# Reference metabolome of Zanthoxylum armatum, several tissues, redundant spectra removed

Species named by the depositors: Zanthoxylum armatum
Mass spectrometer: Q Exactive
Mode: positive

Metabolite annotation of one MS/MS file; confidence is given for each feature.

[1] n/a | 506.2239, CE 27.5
#1 53.0395, 0.02 "C4H5+"
#2 55.0189, 0.02 "C3H3O+"
#3 57.0344, 0.04 "C3H5O+"
#4 61.0293, 0.09 "C2H5O2+"
#5 69.0344, 0.16 "C4H5O+"
#6 70.0659, 0.02
#7 71.0500, 0.02 "C4H7O+"
#8 72.0816, 0.01
#9 73.0291, 0.03 "C3H5O2+"
#10 81.0343, 0.07 "C5H5O+"
#11 85.0291, 1.00 "C4H5O2+"
#12 87.0448, 0.02 "C4H7O2+"
#13 91.0397, 0.05 "C3H7O3+"
#14 97.0290, 0.25 "C5H5O2+"
#15 99.0448, 0.04 "C5H7O2+"
#16 105.0705, 0.04 "C8H9+"
#17 109.0289, 0.10 "C6H5O2+"
#18 124.0524, 0.07
#19 127.0393, 0.25 "C6H7O3+"
#20 133.0649, 0.03 "C9H9O+"
#21 137.0599, 0.07 "C8H9O2+"
#22 145.0497, 0.51 "C6H9O4+"
#23 151.0395, 0.01
#24 163.0603, 0.18 "C6H11O5+"
#25 165.0913, 0.21 "C10H13O2+"
#26 180.0873, 0.02 "C6H14NO5+"
#27 223.1337, 0.01
#28 325.1140, 0.01 "C12H21O10+"
ID: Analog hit: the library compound | C=CCc1ccc(OC2OC(COC3OC(CO)C(O)C(O)C3O)C(O)C(O)C2O)c(O)c1 | [M+NH4]+ | delta +14.0157 | +CH2. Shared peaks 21, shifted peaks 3. Ion C22H36NO12+, neutral C22H32O12. Reads as one more CH2 (methylated form or homolog).

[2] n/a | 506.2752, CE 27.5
#1 53.0395, 0.04
#2 55.0552, 0.27 "C4H7+"
#3 67.0551, 0.04 "C5H7+"
#4 72.0816, 0.42 "C4H10N+"
#5 79.0550, 0.09 "C6H7+"
#6 81.0705, 0.09 "C6H9+"
#7 83.0499, 1.00 "C5H7O+"
#8 91.0546, 0.08 "C7H7+"
#9 93.0704, 0.08 "C7H9+"
#10 95.0862, 0.04 "C7H11+"
#11 105.0703, 0.06 "C8H9+"
#12 107.0494, 0.08 "C7H7O+"
#13 107.0859, 0.05 "C8H11+"
#14 111.0444, 0.26 "C6H7O2+"
#15 123.0444, 0.05 "C7H7O2+"
#16 131.0493, 0.04 "C9H7O+"
#17 131.0858, 0.04
#18 137.0599, 0.05 "C8H9O2+"
#19 145.0649, 0.03
#20 157.0652, 0.04
#21 167.0708, 0.21 "C9H11O3+"
#22 173.0594, 0.04
#23 182.1178, 0.99 "C10H16NO2+"
#24 191.0709, 0.05 "C11H11O3+"
#25 217.0873, 0.04 "C13H13O3+"
#26 231.1015, 0.04
#27 247.1336, 0.05 "C15H19O3+"
#28 488.2639, 0.17 "C27H38NO7+ loss of H2O"
ID: Composition C27H40NO8+; not identified further. Confidence 0.97.

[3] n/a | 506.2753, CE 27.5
#1 55.0552, 0.11 "C4H7+"
#2 71.0737, 0.15
#3 72.0816, 0.53 "C4H10N+"
#4 79.0550, 0.21 "C6H7+"
#5 81.0707, 0.12 "C6H9+"
#6 83.0499, 0.18 "C5H7O+"
#7 91.0549, 0.33 "C7H7+"
#8 93.0705, 0.13 "C7H9+"
#9 105.0704, 0.17 "C8H9+"
#10 107.0496, 0.21 "C7H7O+"
#11 117.0702, 0.09 "C9H9+"
#12 129.0701, 0.09 "C10H9+"
#13 131.0858, 0.24 "C10H11+"
#14 139.0994, 0.30
#15 153.0700, 0.32 "C12H9+"
#16 167.0708, 0.55 "C9H11O3+"
#17 173.0598, 0.10 "C11H9O2+"
#18 181.0495, 0.12 "C9H9O4+"
#19 181.0652, 0.13 "C13H9O+"
#20 182.1177, 0.16 "C10H16NO2+"
#21 185.0961, 0.14 "C13H13O+"
#22 191.0707, 0.13 "C11H11O3+"
#23 213.0910, 0.20 "C14H13O2+"
#24 217.0863, 0.21 "C13H13O3+"
#25 245.1176, 0.34 "C15H17O3+"
#26 313.1435, 0.13 "C19H21O4+"
#27 384.2175, 0.22 "C23H30NO4+"
#28 488.2646, 1.00 "C27H38NO7+ loss of H2O"
ID: Likely formula C27H39NO8 ([M+H]+, ion C27H40NO8+). Confidence 0.91.

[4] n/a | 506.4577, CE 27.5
#1 53.0394, 0.13 "C4H5+"
#2 55.0551, 0.17 "C4H7+"
#3 57.0707, 0.21 "C4H9+"
#4 67.0549, 0.54 "C5H7+"
#5 69.0706, 0.38 "C5H9+"
#6 79.0549, 0.44 "C6H7+"
#7 81.0340, 0.25 "C5H5O+"
#8 81.0706, 1.00 "C6H9+"
#9 83.0862, 0.19 "C6H11+"
#10 91.0548, 0.53 "C7H7+"
#11 93.0705, 0.78 "C7H9+"
#12 95.0497, 0.27 "C6H7O+"
#13 95.0861, 0.70 "C7H11+"
#14 97.0654, 0.17 "C6H9O+"
#15 105.0702, 0.39 "C8H9+"
#16 107.0862, 0.80 "C8H11+"
#17 109.0650, 0.22 "C7H9O+"
#18 109.1016, 0.57 "C8H13+"
#19 119.0860, 0.16 "C9H11+"
#20 121.1016, 0.35 "C9H13+"
#21 123.1176, 0.49 "C9H15+"
#22 127.1120, 0.15 "C8H15O+"
#23 133.1014, 0.32 "C10H13+"
#24 135.1174, 0.68 "C10H15+"
#25 147.1172, 0.13 "C11H15+"
#26 149.1326, 0.18 "C11H17+"
#27 151.1118, 0.22 "C10H15O+"
#28 500.8424, 0.13
ID: Composition C32H60NO3+; not identified further. Confidence 0.98.

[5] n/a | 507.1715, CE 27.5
#1 68.9979, 0.01
#2 69.0344, 0.02 "C4H5O+"
#3 70.0660, 0.02
#4 79.0549, 0.01 "C6H7+"
#5 81.0343, 0.02 "C5H5O+"
#6 81.0706, 0.02 "C6H9+"
#7 85.0291, 0.07 "C4H5O2+"
#8 91.0552, 0.01 "C7H7+"
#9 95.0499, 0.02 "C6H7O+"
#10 97.0291, 0.02 "C5H5O2+"
#11 99.0447, 0.01
#12 109.0654, 0.03 "C7H9O+"
#13 116.0709, 0.01
#14 119.0494, 0.02 "C8H7O+"
#15 127.0393, 0.02 "C6H7O3+"
#16 137.0599, 0.13 "C8H9O2+"
#17 141.0548, 0.10
#18 145.0500, 0.02 "C6H9O4+"
#19 165.0549, 0.25 "C9H9O3+"
#20 183.0655, 1.00 "C9H11O4+"
#21 195.0654, 0.01 "C10H11O4+"
#22 207.0653, 0.01
#23 225.0755, 0.01
#24 249.0768, 0.02
ID: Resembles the [M+H]+ spectrum of 6'-O-beta-D-Glucosylgentiopicroside (C=CC1C2=CCOC(=O)C2=COC1OC1OC(COC2OC(CO)C(O)C(O)C2O)C(O)C(O)C1O, m/z 519.1708); the precursor differs by -C. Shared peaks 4, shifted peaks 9. So [M+H]+ of C21H30O14. Treat the relationship as a lead only.

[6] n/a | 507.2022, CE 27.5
#1 55.0552, 0.07 "C4H7+"
#2 67.0551, 0.09 "C5H7+"
#3 69.0343, 0.11 "C4H5O+"
#4 69.0708, 0.08 "C5H9+"
#5 81.0707, 0.14 "C6H9+"
#6 85.0292, 0.18 "C4H5O2+"
#7 91.0549, 0.27 "C7H7+"
#8 95.0862, 0.10 "C7H11+"
#9 97.0292, 0.07 "C5H5O2+"
#10 109.1017, 0.07 "C8H13+"
#11 119.0496, 0.20 "C8H7O+"
#12 122.0366, 0.07
#13 137.0599, 1.00 "C8H9O2+"
#14 149.0599, 0.13 "C9H9O2+"
#15 151.0756, 0.64 "C9H11O2+"
#16 175.0757, 0.12 "C11H11O2+"
#17 187.0756, 0.09 "C12H11O2+"
#18 199.0756, 0.38 "C13H11O2+"
#19 259.0979, 0.11 "C15H15O4+"
#20 291.1017, 0.16 "C19H15O3+"
#21 321.1126, 0.14 "C20H17O4+"
#22 323.1281, 0.18 "C20H19O4+"
#23 327.2537, 0.15
#24 335.1288, 0.24 "C21H19O4+"
#25 345.2647, 0.07
#26 418.1406, 0.13
#27 459.1808, 0.14 "C28H27O6+ loss of CH4O2"
#28 489.1920, 0.09 "C29H29O7+ loss of H2O"
ID: Composition C29H31O8+; not identified further. Confidence 0.97.

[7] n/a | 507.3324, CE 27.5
#1 67.0551, 0.04
#2 81.0706, 0.03
#3 91.0549, 0.01
#4 93.0706, 0.02
#5 95.0862, 0.04 "C7H11+"
#6 107.0859, 0.01
#7 109.1016, 0.05 "C8H13+"
#8 119.0860, 0.03
#9 121.1013, 0.01
#10 122.0731, 0.02
#11 123.1174, 0.02
#12 137.0962, 0.12 "C9H13O+"
#13 149.0963, 0.01
#14 165.0912, 1.00 "C10H13O2+"
#15 205.1226, 0.03
#16 337.2375, 0.02
ID: Tentative composition C29H47O7+. Confidence 0.87.

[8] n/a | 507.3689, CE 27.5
#1 55.0552, 0.22 "C4H7+"
#2 57.0708, 0.18 "C4H9+"
#3 67.0551, 1.00 "C5H7+"
#4 69.0708, 0.20 "C5H9+"
#5 71.0864, 0.12 "C5H11+"
#6 79.0550, 0.32 "C6H7+"
#7 81.0707, 0.67 "C6H9+"
#8 83.0863, 0.18 "C6H11+"
#9 91.0549, 0.24 "C7H7+"
#10 93.0705, 0.40 "C7H9+"
#11 95.0862, 0.46 "C7H11+"
#12 97.1018, 0.13 "C7H13+"
#13 105.0705, 0.16 "C8H9+"
#14 107.0861, 0.26 "C8H11+"
#15 109.1017, 0.55 "C8H13+"
#16 119.0860, 0.15 "C9H11+"
#17 121.1016, 0.18 "C9H13+"
#18 123.1171, 0.11 "C9H15+"
#19 131.0860, 0.11 "C10H11+"
#20 133.1015, 0.16 "C10H13+"
#21 135.1170, 0.13 "C10H15+"
#22 149.1329, 0.14 "C11H17+"
#23 159.1173, 0.11 "C12H15+"
#24 173.1174, 0.13 "C9H17O3+"
#25 229.1438, 0.32 "C12H21O4+"
#26 261.2216, 0.20 "C18H29O+"
#27 335.2582, 0.23 "C21H35O3+"
#28 489.3581, 0.42 "C30H49O5+ loss of H2O"
ID: Composition C30H51O6+; not identified further. Confidence 0.99.

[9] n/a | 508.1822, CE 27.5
#1 58.0659, 0.02
#2 69.0343, 0.04
#3 81.0342, 0.04
#4 85.0292, 0.04 "C4H5O2+"
#5 87.0080, 0.02
#6 97.0288, 0.02
#7 109.0290, 0.03
#8 121.1014, 0.02
#9 127.0392, 0.03
#10 130.0654, 0.18 "C9H8N+"
#11 151.0390, 0.04 "C8H7O3+"
#12 158.0603, 0.10 "C10H8NO+"
#13 162.0550, 0.02
#14 174.0550, 0.02
#15 177.0549, 0.03
#16 188.0708, 0.60 "C11H10NO2+"
#17 200.0708, 0.08 "C12H10NO2+"
#18 210.0915, 0.30 "C14H12NO+"
#19 212.0710, 0.15 "C13H10NO2+"
#20 224.1072, 0.03
#21 227.0945, 0.04
#22 242.1178, 1.00 "C15H16NO2+"
#23 260.1284, 0.57 "C15H18NO3+"
#24 318.0688, 0.02
#25 347.0762, 0.05 "C17H15O8+"
#26 422.1820, 0.03
#27 464.1918, 0.09 "C23H30NO9+ loss of CO2"
#28 508.1815, 0.54 "precursor"
ID: Likely formula C24H29NO11 ([M+H]+, ion C24H30NO11+). Class: Quinolines and derivatives. Confidence 0.91.
Possible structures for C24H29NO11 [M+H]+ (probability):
  COc1c2c(nc3ccccc13)OC(C(C)(C)OC1OC(COC(=O)CC(=O)O)C(O)C(O)C1O)C2 (in silico) 9%
  COc1c2c(nc3ccccc13)OC(C)(C)C(OC1OC(COC(=O)CC(=O)O)C(O)C(O)C1O)C2 (in silico) 6%
  not listed 85%

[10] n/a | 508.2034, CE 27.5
#1 70.0660, 0.01
#2 85.0292, 0.02
#3 98.9759, 0.01
#4 103.0547, 0.07 "C8H7+"
#5 107.0497, 0.02
#6 120.0812, 1.00
#7 131.0494, 0.02
#8 147.0441, 0.01
#9 149.0602, 0.02
#10 163.0393, 0.02
#11 166.0866, 0.59 "C9H12NO2+"
#12 213.0910, 0.01
ID: The ion is best explained as C21H34NO13+.

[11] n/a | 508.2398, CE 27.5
#1 69.0343, 0.02
#2 70.0660, 0.03
#3 71.0500, 0.11 "C4H7O+"
#4 72.0816, 0.03
#5 81.0342, 0.03
#6 83.0862, 0.02
#7 84.0816, 0.04
#8 85.0291, 0.04 "C4H5O2+"
#9 86.0971, 0.06
#10 95.0860, 0.03
#11 99.0446, 0.42 "C5H7O2+"
#12 107.0860, 0.14 "C8H11+"
#13 109.0653, 0.09 "C7H9O+"
#14 119.0858, 0.03
#15 121.1017, 0.05 "C9H13+"
#16 123.0808, 0.13 "C8H11O+"
#17 123.1170, 0.06 "C9H15+"
#18 125.0965, 0.04 "C8H13O+"
#19 145.0650, 0.11 "C10H9O+"
#20 147.1168, 0.04
#21 149.0962, 0.05 "C10H13O+"
#22 165.1276, 0.07 "C11H17O+"
#23 167.1071, 0.18 "C10H15O2+"
#24 181.1227, 0.08 "C11H17O2+"
#25 183.1382, 0.16 "C11H19O2+"
#26 207.1382, 0.03
#27 217.1220, 0.04
#28 225.1488, 1.00 "C13H21O3+"
ID: Likely formula C22H34O12 ([M+NH4]+, ion C22H38NO12+). Confidence 0.92.

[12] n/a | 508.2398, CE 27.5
#1 69.0343, 0.02
#2 70.0660, 0.03
#3 71.0500, 0.11 "C4H7O+"
#4 72.0816, 0.03
#5 81.0342, 0.03
#6 83.0862, 0.02
#7 84.0816, 0.04
#8 85.0291, 0.04 "C4H5O2+"
#9 86.0971, 0.06
#10 95.0860, 0.03
#11 99.0446, 0.42 "C5H7O2+"
#12 107.0860, 0.14 "C8H11+"
#13 109.0653, 0.09 "C7H9O+"
#14 119.0858, 0.03
#15 121.1017, 0.05 "C9H13+"
#16 123.0808, 0.13 "C8H11O+"
#17 123.1170, 0.06 "C9H15+"
#18 125.0965, 0.04 "C8H13O+"
#19 145.0650, 0.11 "C10H9O+"
#20 147.1168, 0.04
#21 149.0962, 0.05 "C10H13O+"
#22 165.1276, 0.07 "C11H17O+"
#23 167.1071, 0.18 "C10H15O2+"
#24 181.1227, 0.08 "C11H17O2+"
#25 183.1382, 0.16 "C11H19O2+"
#26 207.1382, 0.03
#27 217.1220, 0.04
#28 225.1488, 1.00 "C13H21O3+"
ID: Likely formula C22H34O12 ([M+NH4]+, ion C22H38NO12+). Confidence 0.92.
